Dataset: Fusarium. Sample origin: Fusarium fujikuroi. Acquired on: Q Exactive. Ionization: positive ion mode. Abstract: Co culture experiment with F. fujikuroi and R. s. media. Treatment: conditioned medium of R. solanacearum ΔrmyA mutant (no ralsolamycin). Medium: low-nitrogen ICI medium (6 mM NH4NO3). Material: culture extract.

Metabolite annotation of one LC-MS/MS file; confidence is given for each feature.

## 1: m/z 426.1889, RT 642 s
73.066 5 C4H9O+
112.037 5 C3H7NNaO2+
115.076 35 C6H11O2+
293.151 5
311.162 5 C18H24NaO3+ (loss of C4H5NO3)
337.141 100 C19H22NaO4+ (loss of C3H7NO2)
338.144 23
409.091 7
Call: C22H29NNaO6+; most likely C22H29NO6 as [M+Na]+. No structure assigned. (p = 0.95)

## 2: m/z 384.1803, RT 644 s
151.039 30 C8H7O3+
185.133 82 C14H17+ (loss of C8H9NO5)
209.133 26 C16H17+ (loss of C6H9NO5)
211.112 31 C15H15O+ (loss of C7H11NO4)
213.127 30 C15H17O+ (loss of C7H9NO4)
237.128 55 C17H17O+ (loss of C5H9NO4)
239.107 50 C16H15O2+ (loss of C6H11NO3)
240.113 21
263.107 21 C18H15O2+ (loss of C4H11NO3)
265.122 100 C18H17O2+ (loss of C4H9NO3)
266.126 22
267.139 31 C18H19O2+ (loss of C4H7NO3)
288.139 20 C20H18NO+ (loss of C2H8O4)
306.149 77 C20H20NO2+ (loss of C2H6O3)
324.160 44 C20H22NO3+ (loss of C2H4O2)
334.144 34 C21H20NO3+ (loss of CH6O2)
352.155 26 C21H22NO4+ (loss of CH4O)
384.180 27 C22H26NO5+ precursor
Call: Composition C22H26NO5+; not identified further. (p = 0.97)

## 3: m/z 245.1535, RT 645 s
157.101 5 C12H13+ (loss of C4H8O2)
183.117 9 C14H15+ (loss of C2H6O2)
185.133 100 C14H17+ (loss of C2H4O2)
186.136 17
213.128 16 C15H17O+ (loss of CH4O)
245.154 7 C16H21O2+ precursor
Call: Composition C16H21O2+; not identified further. (p = 1.00)

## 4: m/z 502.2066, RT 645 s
157.101 35 C12H13+
170.045 45 C7H8NO4+
185.133 100 C14H17+
211.112 56 C15H15O+
213.128 97 C15H17O+
237.128 48 C17H17O+
239.107 57 C16H15O2+
241.123 39 C16H17O2+
263.107 48 C18H15O2+
265.123 70 C18H17O2+
281.117 35 C18H17O3+
318.149 79 C21H20NO2+ (loss of C5H12O7)
319.128 40 C13H21NO8+•
336.160 64 C21H22NO3+ (loss of C5H10O6)
337.253 38
346.144 58
364.155 39 C22H22NO4+ (loss of C4H10O5)
412.285 42
Call: C26H32NO9+; most likely C26H31NO9 as [M+H]+. No structure assigned. (p = 0.95)

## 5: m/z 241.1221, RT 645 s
81.071 6 C6H9+ (loss of C10H8O2)
95.086 5 C7H11+ (loss of C9H6O2)
109.102 6 C8H13+ (loss of C8H4O2)
133.065 10 C9H9O+ (loss of C7H8O)
173.096 9 C12H13O+ (loss of C4H4O)
182.109 6
183.117 69 C14H15+ (loss of C2H2O2)
185.133 7 C14H17+ (loss of C2O2)
195.117 11 C15H15+ (loss of CH2O2)
197.096 5 C14H13O+ (loss of C2H4O)
198.104 7 C14H14O+•
211.112 25 C15H15O+ (loss of CH2O)
212.118 7
213.128 39 C15H17O+ (loss of CO)
214.131 6
223.112 7 C16H15O+ (loss of H2O)
239.107 9
241.122 100 C16H17O2+ precursor
Call: Composition C16H17O2+; not identified further. (p = 0.99)

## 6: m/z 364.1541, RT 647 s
122.024 25 C6H4NO2+
160.088 56 C11H12O+•
211.112 32 C15H15O+ (loss of C7H7NO3)
213.128 36 C15H17O+ (loss of C7H5NO3)
237.128 25 C17H17O+ (loss of C5H5NO3)
239.107 58 C16H15O2+ (loss of C6H7NO2)
241.122 24
253.122 49
263.106 52 C18H15O2+ (loss of C4H7NO2)
265.122 30 C18H17O2+ (loss of C4H5NO2)
281.117 100 C18H17O3+ (loss of C4H5NO)
282.121 25
306.149 25 C20H20NO2+ (loss of C2H2O2)
308.165 24 C20H22NO2+ (loss of C2O2)
318.149 48 C21H20NO2+ (loss of CH2O2)
336.160 39 C21H22NO3+ (loss of CO)
346.144 23 C22H20NO3+ (loss of H2O)
364.154 62 C22H22NO4+ precursor
Call: Composition C22H22NO4+; not identified further. (p = 0.98)

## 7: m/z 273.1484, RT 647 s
73.066 6 C4H9O+
101.060 7 C5H9O2+ (loss of C12H12O)
105.071 5 C8H9+ (loss of C9H12O3)
135.117 10 C10H15+ (loss of C7H6O3)
157.101 9 C12H13+ (loss of C5H8O3)
170.109 4
173.096 7 C12H13O+ (loss of C5H8O2)
179.107 7 C11H15O2+ (loss of C6H6O)
185.133 27 C14H17+ (loss of C3H4O3)
195.118 7 C15H15+ (loss of C2H6O3)
198.104 8
211.112 5 C15H15O+ (loss of C2H6O2)
213.128 100 C15H17O+ (loss of C2H4O2)
214.131 19
223.112 5 C16H15O+ (loss of CH6O2)
241.122 52 C16H17O2+ (loss of CH4O)
242.126 11
273.149 4 C17H21O3+ precursor
Call: Composition C17H21O3+; not identified further. Possibly formed in the source. (p = 0.99)

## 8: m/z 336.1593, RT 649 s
71.087 32 C5H11+
101.060 19 C5H9O2+
105.070 62 C8H9+
115.076 24 C6H11O2+
117.055 23 C5H9O3+
157.101 23 C12H13+ (loss of C9H9NO3)
170.045 23
185.133 34 C14H17+ (loss of C7H5NO3)
211.113 41 C15H15O+ (loss of C6H7NO2)
213.128 20 C15H17O+ (loss of C6H5NO2)
225.127 29
251.108 20 C17H15O2+ (loss of C4H7NO)
253.122 50 C17H17O2+ (loss of C4H5NO)
275.144 27 C20H19O+ (loss of CH3NO2)
290.154 19 C20H20NO+ (loss of CH2O2)
308.165 42 C20H22NO2+ (loss of CO)
318.150 33 C21H20NO2+ (loss of H2O)
336.160 100 C21H22NO3+ precursor
Call: Composition C21H22NO3+; not identified further. (p = 0.98)

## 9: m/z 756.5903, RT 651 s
57.071 7 C4H9+
67.055 14 C5H7+
69.071 17 C5H9+
71.087 9 C5H11+
81.071 20 C6H9+
83.086 19 C6H11+
93.071 7 C7H9+
95.086 25 C7H11+
97.102 14 C7H13+
109.102 16 C8H13+
111.118 6 C8H15+
121.102 10 C9H13+
123.117 8 C9H15+
135.117 9 C10H15+
292.300 12 C20H38N+
367.321 100 C23H43O3+
368.325 27
390.277 17 C20H41NO4P+
Call: C43H83NO7P+; most likely C43H82NO7P as [M+H]+. No structure assigned. (p = 0.98)

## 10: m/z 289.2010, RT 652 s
71.087 7 C5H11+
73.066 4 C4H9O+
83.050 5 C5H7O+
105.071 4 C8H9+ (loss of C7H20O5)
111.045 14 C6H7O2+ (loss of C9H22O3)
129.055 100 C6H9O3+ (loss of C9H20O2)
130.058 8
141.091 5 C8H13O2+ (loss of C7H16O3)
183.117 11
185.133 6 C14H17+ (loss of CH12O5)
211.112 28
212.115 6
229.122 5
239.107 9
Call: C15H29O5+; most likely C15H28O5 as [M+H]+. No structure assigned. (p = 0.96)

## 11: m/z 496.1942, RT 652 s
107.011 7 C4H4NaO2+
154.048 9 C5H9NNaO3+
160.037 9 C7H7NNaO2+
267.136 16 C16H20NaO2+
332.111 39 C15H19NNaO6+ (loss of C10H12O2)
333.114 8
335.126 63 C19H20NaO4+ (loss of C6H11NO4)
335.237 8
336.129 14
352.152 23 C19H23NNaO4+ (loss of C6H8O4)
353.247 11
355.263 18
418.162 20
425.305 6
436.172 13
443.316 28
444.320 7
496.194 100 C25H31NNaO8+ precursor
Call: C25H31NNaO8+; most likely C25H31NO8 as [M+Na]+. No structure assigned. (p = 0.97)

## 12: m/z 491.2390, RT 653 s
157.102 47 C12H13+
185.097 35 C13H13O+
185.133 87 C14H17+
211.112 37 C15H15O+
213.128 100 C15H17O+
232.097 39 C13H14NO3+
237.127 75 C17H17O+
239.107 36 C16H15O2+
241.123 36 C16H17O2+
253.122 43 C17H17O2+
263.107 60 C18H15O2+
265.123 96 C18H17O2+
281.117 44 C18H17O3+
290.155 34
318.149 81 C18H22O5+•
336.159 39 C18H24O6+•
346.144 41 C22H20NO3+ (loss of C3H15NO5)
364.155 43 C22H22NO4+ (loss of C3H13NO4)
Call: C25H35N2O8+; most likely C25H31NO8 as [M+NH4]+. No structure assigned. (p = 0.95).
Structure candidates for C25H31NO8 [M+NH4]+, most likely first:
CC=C(C=C(C)C=C(C)C=CC=C(C)C(=O)C12OC1C(O)(CCOC(C)=O)NC2=O)C(=O)OC (in silico) (12%)
none of these (88%)

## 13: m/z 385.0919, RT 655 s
60.046 21
88.077 15
165.055 6 C9H9O3+
185.133 5
191.034 26 C10H7O4+ (loss of C10H10O4)
209.133 16
213.128 6
237.127 10
254.154 5
265.123 7
282.280 13
300.290 15
306.150 6
339.087 100 C19H15O6+ (loss of CH2O2)
340.090 23
344.316 10
367.081 22 C20H15O7+ (loss of H2O)
368.085 5
Call: C20H17O8+; most likely C20H16O8 as [M+H]+. No structure assigned. (p = 0.97)

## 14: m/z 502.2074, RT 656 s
154.050 41 C7H8NO3+
157.101 34 C12H13+
170.045 34 C7H8NO4+
185.133 100 C14H17+
211.112 46 C15H15O+
213.128 82 C15H17O+
237.128 47 C17H17O+
239.107 50 C16H15O2+
241.122 30 C16H17O2+
253.122 38 C17H17O2+
258.097 46 C11H16NO6+
263.107 50 C18H15O2+
265.123 61 C18H17O2+
318.149 63 C21H20NO2+ (loss of C5H12O7)
319.128 38 C13H21NO8+•
336.160 55 C21H22NO3+ (loss of C5H10O6)
346.144 51 C19H22O6+•
364.155 32 C22H22NO4+ (loss of C4H10O5)
Call: C26H32NO9+; most likely C26H31NO9 as [M+H]+. No structure assigned. (p = 0.95)

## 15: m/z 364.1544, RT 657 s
115.076 36 C6H11O2+
160.088 24 C11H12O+•
211.112 23 C15H15O+ (loss of C7H7NO3)
213.128 30 C15H17O+ (loss of C7H5NO3)
233.081 42 C13H13O4+ (loss of C9H9N)
239.107 29 C16H15O2+ (loss of C6H7NO2)
263.107 100 C18H15O2+ (loss of C4H7NO2)
265.123 29 C18H17O2+ (loss of C4H5NO2)
281.117 36 C18H17O3+ (loss of C4H5NO)
288.139 57 C20H18NO+ (loss of C2H4O3)
289.147 34 C20H19NO+•
306.149 92 C20H20NO2+ (loss of C2H2O2)
316.133 27 C21H18NO2+ (loss of CH4O2)
318.149 46 C21H20NO2+ (loss of CH2O2)
334.144 44 C21H20NO3+ (loss of CH2O)
336.159 25
346.144 26 C22H20NO3+ (loss of H2O)
364.154 52 C22H22NO4+ precursor
Call: Composition C22H22NO4+; not identified further. (p = 0.99)

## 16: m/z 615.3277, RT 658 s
134.097 100 C9H12N+
135.100 9
234.149 15 C14H20NO2+
262.144 15 C15H20NO3+
Call: Composition C33H47N2O9+; not identified further. This ion alone may not settle the call. (p = 0.92)

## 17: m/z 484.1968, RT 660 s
170.045 35 C7H8NO4+
185.133 100 C14H17+
211.112 70 C15H15O+
213.128 81 C15H17O+
227.084 80
237.128 50 C17H17O+
239.107 80 C16H15O2+
241.122 40 C16H17O2+
253.122 44
263.107 59 C18H15O2+
265.123 96 C18H17O2+
318.149 98 C21H20NO2+ (loss of C5H10O6)
319.129 44 C13H21NO8+•
336.160 66 C21H22NO3+ (loss of C5H8O5)
346.144 53 C22H20NO3+ (loss of C4H10O5)
364.155 39 C22H22NO4+ (loss of C4H8O4)
378.169 43 C20H26O7+•
406.165 46
Call: C26H30NO8+; most likely C26H29NO8 as [M+H]+. No structure assigned. (p = 0.91)

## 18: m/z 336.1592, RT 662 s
101.060 21 C5H9O2+
105.071 45 C8H9+
115.076 30 C6H11O2+
121.065 16 C8H9O+
170.045 21
183.117 15 C14H15+ (loss of C7H7NO3)
185.133 29 C14H17+ (loss of C7H5NO3)
211.112 59 C15H15O+ (loss of C6H7NO2)
235.112 15 C17H15O+ (loss of C4H7NO2)
251.107 16 C17H15O2+ (loss of C4H7NO)
253.122 31
263.106 52
264.109 24
279.102 19 C18H15O3+ (loss of C3H7N)
290.153 14
308.165 32 C20H22NO2+ (loss of CO)
318.149 25 C21H20NO2+ (loss of H2O)
336.159 100 C21H22NO3+ precursor
Call: Composition C21H22NO3+; not identified further. (p = 0.99)

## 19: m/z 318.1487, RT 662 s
60.046 8 C2H6NO+
71.086 8 C5H11+
73.066 11 C4H9O+
89.061 11
101.060 8 C5H9O2+
105.071 11 C8H9+
115.076 8 C6H11O2+
143.071 10
149.133 10
173.096 22 C12H13O+ (loss of C9H7NO)
235.112 12 C17H15O+ (loss of C4H5NO)
237.128 11 C17H17O+ (loss of C4H3NO)
262.159 11 C19H20N+ (loss of C2O2)
265.122 24
271.206 11
290.154 29 C20H20NO+ (loss of CO)
303.126 17 C20H17NO2+•
318.149 100 C21H20NO2+ precursor
Call: Composition C21H20NO2+; not identified further. This ion alone may not settle the call. (p = 0.91)

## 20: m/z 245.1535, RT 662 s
120.081 5
183.117 7 C14H15+ (loss of C2H6O2)
185.133 100 C14H17+ (loss of C2H4O2)
186.136 17
213.128 11 C15H17O+ (loss of CH4O)
245.154 6 C16H21O2+ precursor
Call: Composition C16H21O2+; not identified further. (p = 1.00)

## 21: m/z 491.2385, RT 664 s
157.101 29 C12H13+
170.045 21 C7H8NO4+
185.097 20 C13H13O+
185.133 85 C14H17+
211.112 37 C15H15O+
213.128 39 C15H17O+
237.127 53 C17H17O+
239.107 43 C16H15O2+
263.107 39 C18H15O2+
265.123 100 C18H17O2+
266.126 22
300.138 20 C18H20O4+•
301.150 22
318.149 64
319.128 25 C13H21NO8+•
328.133 20 C22H18NO2+ (loss of C3H17NO6)
336.160 27
346.144 32 C22H20NO3+ (loss of C3H15NO5)
Call: C25H35N2O8+; most likely C25H31NO8 as [M+NH4]+. No structure assigned. (p = 0.96).
Structure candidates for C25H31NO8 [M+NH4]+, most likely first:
CC=C(C=C(C)C=C(C)C=CC=C(C)C(=O)C12OC1C(O)(CCOC(C)=O)NC2=O)C(=O)OC (in silico) (12%)
none of these (88%)

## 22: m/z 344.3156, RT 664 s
60.045 100 C2H6NO+
88.076 61 C4H10NO+
252.269 5 C17H34N+ (loss of C3H8O3)
263.106 4
264.269 5 C18H34N+ (loss of C2H8O3)
270.280 7 C17H36NO+ (loss of C3H6O2)
282.279 53 C18H36NO+ (loss of C2H6O2)
283.283 13
300.290 46 C18H38NO2+ (loss of C2H4O)
301.293 10
318.149 8
326.306 5 C20H40NO2+ (loss of H2O)
344.316 13 C20H42NO3+ precursor
Call: Composition C20H42NO3+; not identified further. (p = 0.98).
Structure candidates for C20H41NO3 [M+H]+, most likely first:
4-(hydroxymethyl)-2-methyl-6-tetradecyl-1,3-oxazinan-5-ol, CCCCCCCCCCCCCCC1OC(C)NC(CO)C1O (39%)
none of these (61%)

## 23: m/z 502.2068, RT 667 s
101.060 32 C5H9O2+
157.101 30 C12H13+
170.045 40 C7H8NO4+
185.133 100 C14H17+
211.112 53 C15H15O+
213.127 76 C15H17O+
237.128 42 C17H17O+
239.107 71 C16H15O2+
241.122 34 C16H17O2+
263.107 50 C18H15O2+
265.123 62 C18H17O2+
318.150 73 C21H20NO2+ (loss of C5H12O7)
319.127 35 C13H21NO8+•
335.237 52
336.159 62 C21H22NO3+ (loss of C5H10O6)
336.241 29
346.144 57
364.155 46 C22H22NO4+ (loss of C4H10O5)
Call: C26H32NO9+; most likely C26H31NO9 as [M+H]+. No structure assigned. (p = 0.95)

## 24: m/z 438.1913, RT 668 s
235.112 20 C17H15O+
247.112 24 C18H15O+ (loss of C7H13NO5)
263.107 66 C18H15O2+ (loss of C7H13NO4)
264.110 16
275.143 16 C20H19O+ (loss of C5H9NO5)
287.131 21 C20H17NO+•
300.138 67 C21H18NO+ (loss of C4H10O5)
301.147 100 C21H19NO+•
302.153 85 C18H22O4+•
303.132 21
318.149 61 C21H20NO2+ (loss of C4H8O4)
328.134 68 C22H18NO2+ (loss of C3H10O4)
346.144 52 C22H20NO3+ (loss of C3H8O3)
347.150 23
360.160 34 C23H22NO3+ (loss of C2H6O3)
361.166 15 C20H25O6+ (loss of C5H3N)
378.170 39 C23H24NO4+ (loss of C2H4O2)
406.165 28 C24H24NO5+ (loss of CH4O)
Call: C25H28NO6+; most likely C25H27NO6 as [M+H]+. No structure assigned. (p = 0.91)

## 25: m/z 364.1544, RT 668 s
105.071 53 C8H9+
115.076 36 C6H11O2+
122.024 38 C6H4NO2+
160.089 70 C11H12O+•
211.112 36 C15H15O+ (loss of C7H7NO3)
213.128 35 C15H17O+ (loss of C7H5NO3)
237.127 35
239.107 60 C16H15O2+ (loss of C6H7NO2)
253.124 30 C17H17O2+ (loss of C5H5NO2)
263.106 59
265.123 56 C18H17O2+ (loss of C4H5NO2)
281.117 100 C18H17O3+ (loss of C4H5NO)
299.127 30
306.149 32 C20H20NO2+ (loss of C2H2O2)
318.149 69 C21H20NO2+ (loss of CH2O2)
336.160 47 C21H22NO3+ (loss of CO)
346.143 31
364.154 87 C22H22NO4+ precursor
Call: Composition C22H22NO4+; not identified further. (p = 0.98)

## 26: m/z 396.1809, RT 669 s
84.045 16 C4H6NO+
170.045 34 C7H8NO4+
185.133 100 C14H17+
186.136 18
211.112 47 C15H15O+ (loss of C8H11NO4)
213.127 35 C15H17O+ (loss of C8H9NO4)
235.113 16 C17H15O+ (loss of C6H11NO4)
239.107 47 C16H15O2+ (loss of C7H11NO3)
251.107 17 C17H15O2+ (loss of C6H11NO3)
253.122 25 C17H17O2+ (loss of C6H9NO3)
263.107 42 C18H15O2+ (loss of C5H11NO3)
279.100 18
281.117 16 C18H17O3+ (loss of C5H9NO2)
318.149 52 C21H20NO2+ (loss of C2H6O3)
319.161 17
336.159 35 C21H22NO3+ (loss of C2H4O2)
346.144 21 C22H20NO3+ (loss of CH6O2)
377.262 32
Call: Composition C23H26NO5+; not identified further. (p = 0.97)

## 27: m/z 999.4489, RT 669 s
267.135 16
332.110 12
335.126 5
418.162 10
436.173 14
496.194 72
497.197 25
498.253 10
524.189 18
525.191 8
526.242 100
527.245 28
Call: Unknown.

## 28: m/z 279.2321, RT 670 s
67.055 68 C5H7+
69.071 23 C5H9+
71.087 33 C5H11+
81.071 100 C6H9+ (loss of C12H22O2)
93.071 22 C7H9+ (loss of C11H22O2)
95.086 98 C7H11+ (loss of C11H20O2)
99.081 32 C6H11O+ (loss of C12H20O)
105.071 27 C8H9+ (loss of C10H22O2)
107.086 26 C8H11+ (loss of C10H20O2)
109.102 50 C8H13+ (loss of C10H18O2)
121.102 29 C9H13+ (loss of C9H18O2)
123.117 31 C9H15+ (loss of C9H16O2)
135.117 22 C10H15+ (loss of C8H16O2)
137.133 28 C10H17+ (loss of C8H14O2)
147.117 22 C11H15+ (loss of C7H16O2)
149.024 24
219.175 32 C15H23O+ (loss of C3H8O)
279.232 62 C18H31O2+ precursor
Call: Composition C18H31O2+; not identified further. Class: Fatty Acyls. (p = 1.00)

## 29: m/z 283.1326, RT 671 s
69.071 55 C5H9+
81.071 45 C6H9+
83.087 33 C6H11+
89.061 37
95.086 47 C7H11+ (loss of C11H8O3)
105.071 28 C8H9+ (loss of C10H10O3)
107.086 35 C8H11+ (loss of C10H8O3)
109.102 32 C8H13+ (loss of C10H6O3)
121.101 28 C9H13+ (loss of C9H6O3)
123.117 29
135.081 38 C9H11O+ (loss of C9H8O2)
151.076 27 C9H11O2+ (loss of C9H8O)
193.085 31
237.128 33 C17H17O+ (loss of CH2O2)
241.123 39 C16H17O2+ (loss of C2H2O)
255.138 43 C17H19O2+ (loss of CO)
265.121 32
283.133 100 C18H19O3+ precursor
Call: Composition C18H19O3+; not identified further. Possibly formed in the source. (p = 0.95)
